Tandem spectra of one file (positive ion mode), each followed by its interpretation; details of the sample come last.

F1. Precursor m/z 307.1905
67.055, 34 <C5H7+>
69.034, 26 <C4H5O+>
79.055, 34 <C6H7+>
81.071, 35 <C6H9+>
91.055, 33 <C7H7+>
93.071, 34 <C7H9+>
105.071, 24 <C8H9+>
163.039, 100
289.180, 62 <C18H25O3+ loss of H2O>
307.189, 40 <C18H27O4+ (precursor)>
Assignment: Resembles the [M+H-2H2O]+ spectrum of FA 18:2;O3 (m/z 293.2111); the precursor differs by +O -H2. (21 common, 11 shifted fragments) Ion formula C18H27O4+. The scaffold is a hypothesis. CE 27.5.

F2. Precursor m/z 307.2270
67.055, 35 <C5H7+>
79.055, 31 <C6H7+>
81.071, 42 <C6H9+>
91.055, 29 <C7H7+>
93.071, 29 <C7H9+>
105.071, 34 <C8H9+>
109.065, 30 <C7H9O+ loss of C12H22O2>
111.045, 100 <C6H7O2+ loss of C13H24O>
275.201, 26 <C18H27O2+ loss of CH4O>
307.227, 70 <C19H31O3+ (precursor)>
Assignment: Composition C19H31O3+; not identified further. Estimated probability 1.00. CE 27.5.

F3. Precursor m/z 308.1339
55.055, 8 <C4H7+>
69.034, 6 <C4H5O+>
81.034, 3
83.050, 26 <C5H7O+>
85.029, 11 <C4H5O2+>
95.050, 4 <C6H7O+>
97.029, 3
109.029, 5 <C6H5O2+ loss of C6H17NO6>
111.044, 100 <C6H7O2+ loss of C6H15NO6>
255.087, 3
Assignment: C12H22NO8+; most likely C12H18O8 as [M+NH4]+. No structure assigned. Likely class: Organooxygen compounds. Estimated probability 0.99. CE 27.5.
Candidates for C12H18O8 [M+NH4]+, with the chance of each: OCc1ccc(COC2OC(CO)C(O)C(O)C2O)o1 (0.09); OCc1occc1COC1OC(CO)C(O)C(O)C1O (0.04); something else (0.87)

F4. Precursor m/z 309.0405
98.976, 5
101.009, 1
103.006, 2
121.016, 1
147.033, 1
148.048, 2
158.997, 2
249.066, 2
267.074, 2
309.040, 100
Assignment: Unknown. CE 27.5.

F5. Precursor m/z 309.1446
84.045, 13 <C4H6NO+>
85.029, 23 <C4H5O2+>
102.056, 9 <C4H8NO2+>
111.045, 3
120.081, 100 <C8H10N+ loss of C7H11NO5>
130.050, 75 <C5H8NO3+ loss of C10H13NO2>
180.102, 42 <C10H14NO2+ loss of C5H7NO3>
232.097, 3
249.124, 8 <C13H17N2O3+ loss of C2H4O2>
309.145, 33 <C15H21N2O5+ (precursor)>
Assignment: C15H21N2O5+; most likely C15H20N2O5 as [M+H]+. No structure assigned. Likely class: Carboxylic acids and derivatives. Estimated probability 0.94. CE 27.5.
Candidates for C15H20N2O5 [M+H]+, with the chance of each: COC(=O)C(Cc1ccccc1)NC(=O)CCC(N)C(=O)O (in silico) (0.23); something else (0.77)

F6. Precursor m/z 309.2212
81.071, 48 <C6H9+>
93.070, 79 <C7H9+>
95.050, 45 <C6H7O+>
95.086, 46 <C7H11+>
105.070, 92 <C8H9+>
119.086, 70 <C9H11+ loss of C13H18O>
121.101, 100 <C9H13+ loss of C13H16O>
133.101, 45 <C10H13+ loss of C12H16O>
145.101, 53 <C11H13+ loss of C11H16O>
309.221, 99 <C22H29O+ (precursor)>
Assignment: Composition C22H29O+; not identified further. Estimated probability 0.97. CE 27.5.

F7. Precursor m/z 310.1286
57.034, 3
85.029, 41 <C4H5O2+>
120.081, 100 <C8H10N+ loss of C7H10O6>
131.034, 2
135.044, 2
163.039, 8 <C9H7O3+ loss of C6H13NO3>
250.108, 60 <C13H16NO4+ loss of C2H4O2>
310.128, 38 <C15H20NO6+ (precursor)>
Assignment: Composition C15H20NO6+; not identified further. Likely class: Carboxylic acids and derivatives. Estimated probability 0.98. CE 27.5.

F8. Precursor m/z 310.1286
57.034, 2
85.029, 42 <C4H5O2+>
120.081, 100 <C8H10N+ loss of C7H10O6>
131.034, 3
250.108, 56 <C13H16NO4+ loss of C2H4O2>
310.129, 43 <C15H20NO6+ (precursor)>
Assignment: Composition C15H20NO6+; not identified further. Likely class: Carboxylic acids and derivatives. Estimated probability 0.98. CE 27.5.

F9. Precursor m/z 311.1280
109.065, 30 <C7H9O+>
137.060, 100 <C8H9O2+ loss of C11H10O2>
187.076, 30 <C12H11O2+ loss of C7H8O2>
191.086, 58 <C15H11+ loss of C4H8O4>
219.081, 67 <C16H11O+ loss of C3H8O3>
249.139, 35
251.107, 90 <C17H15O2+ loss of C2H4O2>
279.102, 66 <C18H15O3+ loss of CH4O>
293.165, 51
311.128, 65 <C19H19O4+ (precursor)>
Assignment: Composition C19H19O4+; not identified further. Estimated probability 1.00. CE 27.5.

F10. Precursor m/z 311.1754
109.065, 24 <C7H9O+>
144.081, 12 <C10H10N+ loss of C9H13NO2>
170.097, 13 <C12H12N+ loss of C7H11NO2>
221.108, 9 <C15H13N2+ loss of C4H10O2>
223.123, 9 <C15H15N2+ loss of C4H8O2>
225.138, 8 <C15H17N2+ loss of C4H6O2>
249.139, 20 <C17H17N2+ loss of C2H6O2>
251.154, 28 <C17H19N2+ loss of C2H4O2>
293.165, 31 <C19H21N2O+ loss of H2O>
311.175, 100 <C19H23N2O2+ (precursor)>
Assignment: Composition C19H23N2O2+; not identified further. Estimated probability 1.00. CE 27.5.

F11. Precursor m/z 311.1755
109.065, 21 <C7H9O+>
144.081, 12 <C10H10N+ loss of C9H13NO2>
170.097, 11 <C12H12N+ loss of C7H11NO2>
221.107, 8 <C15H13N2+ loss of C4H10O2>
223.123, 8 <C15H15N2+ loss of C4H8O2>
225.139, 7 <C15H17N2+ loss of C4H6O2>
249.139, 17 <C17H17N2+ loss of C2H6O2>
251.155, 29 <C17H19N2+ loss of C2H4O2>
293.165, 33 <C19H21N2O+ loss of H2O>
311.176, 100 <C19H23N2O2+ (precursor)>
Assignment: Composition C19H23N2O2+; not identified further. Estimated probability 1.00. CE 27.5.

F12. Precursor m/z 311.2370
69.071, 59 <C5H9+>
91.055, 47 <C7H7+>
93.071, 100 <C7H9+>
95.050, 53 <C6H7O+>
95.086, 85 <C7H11+>
105.070, 72 <C8H9+>
107.086, 59 <C8H11+>
119.086, 70 <C9H11+ loss of C13H20O>
121.102, 52 <C9H13+ loss of C13H18O>
159.117, 50 <C12H15+ loss of C10H16O>
Assignment: Composition C22H31O+; not identified further. Estimated probability 0.99. CE 27.5.
Candidates, with the chance of each: Desogestrel, C#CC1(O)CCC2C3CCC4=CCCCC4C3C(=C)CC21CC as [M+H]+ (0.07); CC(C=CC=C(C)C1=CC2=C(C)CCCC2(C)CCC1)=CC=O as [M+H]+ (0.07); CC(C=CC=C(C)C1=CC2=C(CCC1)CCCC2(C)C)=CC=O as [M+H]+ (0.06); CC12Cc3cocc3CC1CCC1C2CCC2(C)C1CCC2(C)O as [M+H-H2O]+ (0.04); something else (0.76)

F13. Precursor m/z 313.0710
160.052, 26 <C10H8O2+•>
181.065, 20 <C13H9O+ loss of C4H4O5>
205.065, 46 <C15H9O+ loss of C2H4O5>
221.060, 32 <C15H9O2+ loss of C2H4O4>
223.076, 100 <C15H11O2+ loss of C2H2O4>
233.060, 19 <C16H9O2+ loss of CH4O4>
249.055, 22 <C16H9O3+ loss of CH2O2 + H2O>
251.071, 100 <C16H11O3+ loss of CH2O3>
269.081, 63 <C16H13O4+ loss of CO2>
295.060, 62 <C17H11O5+ loss of H2O>
Assignment: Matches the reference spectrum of 4-(3,4-dihydroxyphenyl)-6,7-dihydroxynaphthalene-2-carboxylic acid. Formula C17H12O6, ion [M+H]+, structure O=C(O)c1cc(-c2ccc(O)c(O)c2)c2cc(O)c(O)cc2c1. Class: Naphthalenes. CE 27.5.

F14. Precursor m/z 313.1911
91.055, 8 <C7H7+>
108.081, 15 <C7H10N+>
137.060, 10 <C8H9O2+ loss of C11H16N2>
144.081, 100 <C10H10N+ loss of C9H15NO2>
151.076, 17 <C9H11O2+ loss of C10H14N2>
182.117, 5
189.091, 9 <C12H13O2+ loss of C7H12N2>
251.155, 7 <C17H19N2+ loss of C2H6O2>
295.181, 25 <C19H23N2O+ loss of H2O>
313.191, 85 <C19H25N2O2+ (precursor)>
Assignment: Composition C19H25N2O2+; not identified further. Estimated probability 1.00. CE 27.5.

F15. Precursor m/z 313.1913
108.081, 13 <C7H10N+>
117.070, 4 <C9H9+ loss of C10H16N2O2>
130.066, 5 <C9H8N+ loss of C10H17NO2>
144.081, 100 <C10H10N+ loss of C9H15NO2>
170.118, 5 <C9H16NO2+ loss of C10H9N>
182.117, 5 <C10H16NO2+ loss of C9H9N>
234.128, 6 <C17H16N+ loss of C2H9NO2>
251.155, 7 <C17H19N2+ loss of C2H6O2>
295.181, 23 <C19H23N2O+ loss of H2O>
313.191, 84 <C19H25N2O2+ (precursor)>
Assignment: Composition C19H25N2O2+; not identified further. Estimated probability 1.00. CE 27.5.

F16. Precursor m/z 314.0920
97.029, 47 <C5H5O2+>
108.081, 13
124.076, 4
136.062, 100 <C5H6N5+ loss of C6H10O4S>
143.017, 3 <C6H7O2S+ loss of C5H9N5O2>
152.071, 8 <C8H10NO2+ loss of C3H6N4O2S>
152.107, 5 <C9H14NO+ loss of C2H2N4O3S>
163.039, 10
164.057, 6 <C6H6N5O+ loss of C5H10O3S>
314.091, 10 <C11H16N5O4S+ (precursor)>
Assignment: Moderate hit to 5'-Deoxy-5'-(methylsulfinyl)adenosine, CS(=O)CC1OC(n2cnc3c(N)ncnc32)C(O)C1O; C11H15N5O4S as [M+H]+. The formula is firmer than the structure. (Nucleosides, nucleotides, and analogues > 5'-deoxyribonucleosides). CE 27.5.

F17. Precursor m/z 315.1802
69.034, 43 <C4H5O+>
81.071, 52 <C6H9+>
85.029, 100 <C4H5O2+>
93.070, 83 <C7H9+>
105.070, 40 <C8H9+>
107.086, 95 <C8H11+>
119.086, 52 <C9H11+ loss of C7H16O6>
135.117, 68 <C10H15+ loss of C6H12O6>
153.018, 74 <C7H5O4+ loss of C9H22O2>
283.097, 79
Assignment: Composition C16H27O6+; not identified further. Likely class: Prenol lipids. Estimated probability 0.99. CE 27.5.

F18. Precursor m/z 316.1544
53.039, 4
91.055, 12 <C7H7+>
93.071, 20 <C7H9+>
95.050, 3
103.055, 14 <C8H7+>
120.081, 23 <C8H10N+ loss of C10H12O4>
121.065, 100 <C8H9O+ loss of C10H13NO3>
164.071, 16 <C9H10NO2+ loss of C9H12O2>
196.097, 24 <C10H14NO3+ loss of C8H8O>
316.155, 67 <C18H22NO4+ (precursor)>
Assignment: Composition C18H22NO4+; not identified further. Estimated probability 1.00. CE 27.5.

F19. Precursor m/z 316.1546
91.055, 6 <C7H7+>
95.050, 22 <C6H7O+>
103.055, 4 <C8H7+>
119.050, 33 <C8H7O+ loss of C10H15NO3>
120.081, 71 <C8H10N+ loss of C10H12O4>
123.044, 48 <C7H7O2+ loss of C11H15NO2>
147.044, 18 <C9H7O2+ loss of C9H15NO2>
152.107, 84 <C9H14NO+ loss of C9H8O3>
165.055, 9 <C9H9O3+ loss of C9H13NO>
316.155, 100 <C18H22NO4+ (precursor)>
Assignment: Composition C18H22NO4+; not identified further. Estimated probability 0.99. CE 27.5.

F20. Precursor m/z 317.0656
92.026, 4 <C6H4O+•>
153.018, 17 <C7H5O4+ loss of C9H8O3>
228.042, 4 <C13H8O4+•>
229.050, 7 <C13H9O4+ loss of C3H4O3>
245.045, 4 <C13H9O5+ loss of C3H4O2>
257.045, 5 <C14H9O5+ loss of C2H4O2>
274.047, 7 <C14H10O6+•>
285.040, 8 <C15H9O6+ loss of CH4O>
302.042, 23 <C15H10O7+•>
317.066, 100 <C16H13O7+ (precursor)>
Assignment: Composition C16H13O7+; not identified further. Likely class: Flavonoids. Estimated probability 1.00. CE 27.5.

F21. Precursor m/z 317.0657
92.026, 4 <C6H4O+•>
153.018, 19 <C7H5O4+ loss of C9H8O3>
228.042, 4 <C13H8O4+•>
229.050, 9 <C13H9O4+ loss of C3H4O3>
245.045, 4 <C13H9O5+ loss of C3H4O2>
257.045, 5 <C14H9O5+ loss of C2H4O2>
274.048, 7 <C14H10O6+•>
285.040, 8 <C15H9O6+ loss of CH4O>
302.042, 22 <C15H10O7+•>
317.066, 100 <C16H13O7+ (precursor)>
Assignment: Composition C16H13O7+; not identified further. Likely class: Flavonoids. Estimated probability 1.00. CE 27.5.

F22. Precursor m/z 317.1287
144.081, 69 <C10H10N+ loss of C10H7NO2>
174.055, 8 <C10H8NO2+ loss of C10H9N>
242.097, 5 <C18H12N+ loss of C2H5NO2>
243.105, 4
244.112, 4 <C18H14N+ loss of C2H3NO2>
254.096, 5 <C19H12N+ loss of CH5NO2>
270.091, 8 <C19H12NO+ loss of CH5NO>
288.103, 6 <C19H14NO2+ loss of CH3N>
315.112, 4
317.128, 100 <C20H17N2O2+ (precursor)>
Assignment: C20H17N2O2+; most likely C20H16N2O2 as [M+H]+. No structure assigned. Estimated probability 0.84. CE 27.5.
Candidates for C20H16N2O2 [M+H]+, with the chance of each: O=C(O)c1cccc2c1C=C1c3[nH]c4ccccc4c3CCN1C2 (in silico) (0.11); something else (0.89)

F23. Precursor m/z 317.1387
91.055, 25 <C7H7+>
129.070, 18 <C10H9+ loss of C8H12O5>
137.060, 100 <C8H9O2+ loss of C10H12O3>
147.045, 19 <C9H7O2+ loss of C9H14O3>
149.060, 26 <C9H9O2+ loss of C9H12O3>
151.075, 60 <C9H11O2+ loss of C9H10O3>
165.070, 17 <C13H9+ loss of C5H12O5>
175.076, 39 <C11H11O2+ loss of C7H10O3>
271.097, 28 <C16H15O4+ loss of C2H6O>
299.128, 20 <C18H19O4+ loss of H2O>
Assignment: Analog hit: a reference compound | CC(=O)OC1CCC(C)C2(C)C(OC(C)=O)c3c(C)coc3C(=O)C12 | [M+H-H2O]+ | delta -14.0157 | -CH2. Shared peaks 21, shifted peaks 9. Ion formula C18H21O5+. Treat the relationship as a lead only. CE 27.5.

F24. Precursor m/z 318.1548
69.034, 4
85.029, 7 <C4H5O2+>
96.045, 3
96.081, 3
97.029, 3
110.060, 7 <C6H8NO+>
110.097, 4 <C7H12N+>
126.092, 9 <C7H12NO+ loss of C7H12O6>
138.091, 22 <C8H12NO+ loss of C6H12O6>
156.102, 100 <C8H14NO2+ loss of C6H10O5>
Assignment: C14H24NO7+; most likely C14H23NO7 as [M+H]+. No structure assigned. Estimated probability 0.98. CE 27.5.

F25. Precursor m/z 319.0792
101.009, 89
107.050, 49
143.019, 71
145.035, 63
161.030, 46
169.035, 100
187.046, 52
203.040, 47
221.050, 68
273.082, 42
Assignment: Unknown. CE 27.5.

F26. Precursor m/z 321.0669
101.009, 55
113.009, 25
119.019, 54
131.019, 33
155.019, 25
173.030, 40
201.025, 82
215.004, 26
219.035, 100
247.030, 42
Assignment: Not annotated. CE 27.5.

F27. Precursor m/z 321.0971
81.034, 53 <C5H5O+>
95.050, 40 <C6H7O+>
107.050, 73 <C7H7O+>
109.029, 100 <C6H5O2+>
125.024, 69 <C6H5O3+ loss of C10H12O4>
147.044, 81 <C9H7O2+ loss of C7H10O5>
149.060, 33 <C9H9O2+ loss of C7H8O5>
151.039, 50 <C8H7O3+ loss of C8H10O4>
177.055, 40 <C10H9O3+ loss of C6H8O4>
321.097, 91 <C16H17O7+ (precursor)>
Assignment: Composition C16H17O7+; not identified further. Estimated probability 0.99. CE 27.5.

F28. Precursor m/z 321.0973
67.055, 3 <C5H7+>
83.050, 3 <C5H7O+>
91.055, 9
95.050, 8 <C6H7O+>
111.045, 3 <C6H7O2+>
119.050, 28 <C8H7O+>
147.044, 100 <C9H7O2+ loss of C7H10O5>
153.018, 4
165.055, 5 <C9H9O3+ loss of C7H8O4>
321.097, 41 <C16H17O7+ (precursor)>
Assignment: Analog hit: Chlorogenic Acid | O=C(C=Cc1ccc(O)c(O)c1)OC1CC(O)(C(=O)O)CC(O)C1O | [M+H-H2O]+ | delta -15.9949 | -O. 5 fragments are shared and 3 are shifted. That gives C16H17O7+. Treat the relationship as a lead only. CE 27.5.

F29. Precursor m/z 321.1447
119.050, 23 <C8H7O+>
138.055, 20 <C7H8NO2+ loss of C9H13NO3>
147.044, 100 <C9H7O2+ loss of C7H14N2O3>
206.084, 20 <C14H10N2+•>
239.118, 23 <C15H15N2O+ loss of CH6O4>
257.129, 14 <C15H17N2O2+ loss of CH2O2 + H2O>
267.113, 56 <C16H15N2O2+ loss of 3 H2O>
285.124, 88 <C16H17N2O3+ loss of 2 H2O>
303.134, 52 <C16H19N2O4+ loss of H2O>
321.145, 46 <C16H21N2O5+ (precursor)>
Assignment: C16H21N2O5+; most likely C16H20N2O5 as [M+H]+. No structure assigned. Likely class: Pyridines and derivatives. Estimated probability 0.93. CE 27.5.
Candidates for C16H20N2O5 [M+H]+, with the chance of each: Cc1ncc(CO)c(Cc2nc(C)c(O)c(CO)c2CO)c1O (0.32); Cc1ncc(CO)c(CO)c1Oc1c(C)ncc(CO)c1CO (0.05); Cc1ncc(Cc2nc(C)c(O)c(CO)c2CO)c(CO)c1O (0.04); something else (0.59)

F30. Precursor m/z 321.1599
108.081, 8 <C7H10N+>
143.086, 8 <C11H11+ loss of C9H10N2O2>
144.081, 40 <C10H10N+ loss of C10H11NO2>
152.071, 7 <C8H10NO2+ loss of C12H11N>
155.073, 13 <C11H9N+•>
168.081, 7 <C12H10N+ loss of C8H11NO2>
170.096, 100 <C12H12N+ loss of C8H9NO2>
172.112, 11 <C12H14N+ loss of C8H7NO2>
251.154, 13 <C17H19N2+ loss of C3H2O2>
321.160, 34 <C20H21N2O2+ (precursor)>
Assignment: C20H21N2O2+; most likely C20H20N2O2 as [M+H]+. No structure assigned. Estimated probability 0.84. CE 27.5.
Candidates for C20H20N2O2 [M+H]+, with the chance of each: C=CC1COC(=O)C2=CN3CCc4c([nH]c5ccccc45)C3CC21 (0.06); Nauclefiline, CC=C1COC=C2C(=O)N3CCc4c([nH]c5ccccc45)C3CC12 (0.04); something else (0.90)

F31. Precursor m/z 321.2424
67.055, 7 <C5H7+>
69.071, 6 <C5H9+>
81.071, 8 <C6H9+>
93.071, 8 <C7H9+>
95.086, 10 <C7H11+>
109.065, 18 <C7H9O+>
123.081, 43 <C8H11O+ loss of C12H22O2>
179.143, 69 <C12H19O+ loss of C8H14O2>
265.179, 10
321.243, 100 <C20H33O3+ (precursor)>
Assignment: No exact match. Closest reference: FA 18:2;O ([M+H-H2O]+ 279.2319), shifted by +42.0106 (+C2H2O). 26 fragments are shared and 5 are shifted. Ion formula C20H33O3+. The scaffold is a hypothesis. CE 27.5.

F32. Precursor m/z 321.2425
55.055, 6 <C4H7+>
67.055, 5 <C5H7+>
81.071, 7 <C6H9+>
95.086, 9 <C7H11+>
109.065, 16 <C7H9O+>
123.081, 50 <C8H11O+ loss of C12H22O2>
135.081, 6 <C9H11O+ loss of C11H22O2>
179.143, 65 <C12H19O+ loss of C8H14O2>
265.180, 12 <C16H25O3+ loss of C4H8>
321.243, 100 <C20H33O3+ (precursor)>
Assignment: Composition C20H33O3+; not identified further. Estimated probability 1.00. CE 27.5.
Candidates for C20H32O3 [M+H]+, with the chance of each: 12,15-Epoxy-13,14-dimethyloctadeca-12,14,16-trienoic acid, CC=Cc1oc(CCCCCCCCCCC(=O)O)c(C)c1C (0.06); CCCCCc1oc(C=CCCCCCCC(=O)O)c(C)c1C (in silico) (0.04); CCCCCCCC=C1C(=O)C=CC1CCCCCCC(=O)O (0.04); something else (0.86)

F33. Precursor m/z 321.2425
55.055, 5 <C4H7+>
67.055, 5 <C5H7+>
81.071, 8 <C6H9+>
95.086, 9 <C7H11+>
109.065, 18 <C7H9O+>
123.081, 48 <C8H11O+ loss of C12H22O2>
135.081, 7 <C9H11O+ loss of C11H22O2>
179.143, 65 <C12H19O+ loss of C8H14O2>
265.180, 11
321.243, 100 <C20H33O3+ (precursor)>
Assignment: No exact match. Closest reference: FA 18:2;O ([M+H-H2O]+ 279.2319), shifted by +42.0106 (+C2H2O). 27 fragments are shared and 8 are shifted. That gives C20H33O3+. The scaffold is a hypothesis. CE 27.5.

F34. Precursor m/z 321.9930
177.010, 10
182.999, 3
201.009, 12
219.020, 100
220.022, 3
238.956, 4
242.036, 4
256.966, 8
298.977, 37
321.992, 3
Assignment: Unknown. CE 27.5.

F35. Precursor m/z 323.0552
165.070, 17
193.065, 14 <C14H9O+ loss of C4H2O5>
221.060, 37 <C15H9O2+ loss of C3H2O4>
239.071, 9 <C15H11O3+ loss of C3O3>
249.055, 39 <C16H9O3+ loss of C2H2O3>
267.065, 11 <C16H11O4+ loss of C2O2>
277.050, 25 <C17H9O4+ loss of CH2O2>
295.060, 42 <C17H11O5+ loss of CO>
305.044, 9
323.055, 100 <C18H11O6+ (precursor)>
Assignment: Composition C18H11O6+; not identified further. Estimated probability 1.00. CE 27.5.

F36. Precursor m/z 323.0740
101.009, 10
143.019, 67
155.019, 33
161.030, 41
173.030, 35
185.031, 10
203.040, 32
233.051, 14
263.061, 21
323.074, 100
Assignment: Unknown. CE 27.5.

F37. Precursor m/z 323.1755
117.070, 4 <C9H9+>
120.081, 16 <C8H10N+>
137.060, 4 <C8H9O2+ loss of C12H14N2>
143.073, 3
144.081, 100 <C10H10N+ loss of C10H13NO2>
161.060, 6 <C10H9O2+ loss of C10H14N2>
180.102, 10 <C10H14NO2+ loss of C10H9N>
231.081, 4 <C17H11O+ loss of C3H12N2O>
291.102, 7
323.176, 21 <C20H23N2O2+ (precursor)>
Assignment: Composition C20H23N2O2+; not identified further. Likely class: Indoles and derivatives. Estimated probability 1.00. CE 27.5.

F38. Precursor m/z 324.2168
86.097, 100 <C5H12N+>
93.070, 12 <C7H9+>
105.070, 14 <C8H9+>
109.065, 11 <C7H9O+>
132.102, 30 <C6H14NO2+ loss of C12H16O2>
133.101, 17 <C10H13+ loss of C8H17NO4>
147.117, 13 <C11H15+ loss of C7H15NO4>
151.112, 42 <C10H15O+ loss of C8H15NO3>
278.212, 25 <C17H28NO2+ loss of CH2O2>
324.217, 13 <C18H30NO4+ (precursor)>
Assignment: Putatively JA-L-Ile (C18H29NO4, [M+H]+): C1(CC(=O)NC(C(=O)O)C(C)CC)CCC(=O)C1CC=CCC A positional isomer or stereoisomer could give the same spectrum. (Organic acids and derivatives / Carboxylic acids and derivatives). CE 27.5.

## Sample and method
Source given for the study: Nyssa sinensis
Instrument: Q Exactive
Data set: Reference metabolome of Nyssa sinensis, several tissues, redundant spectra removed
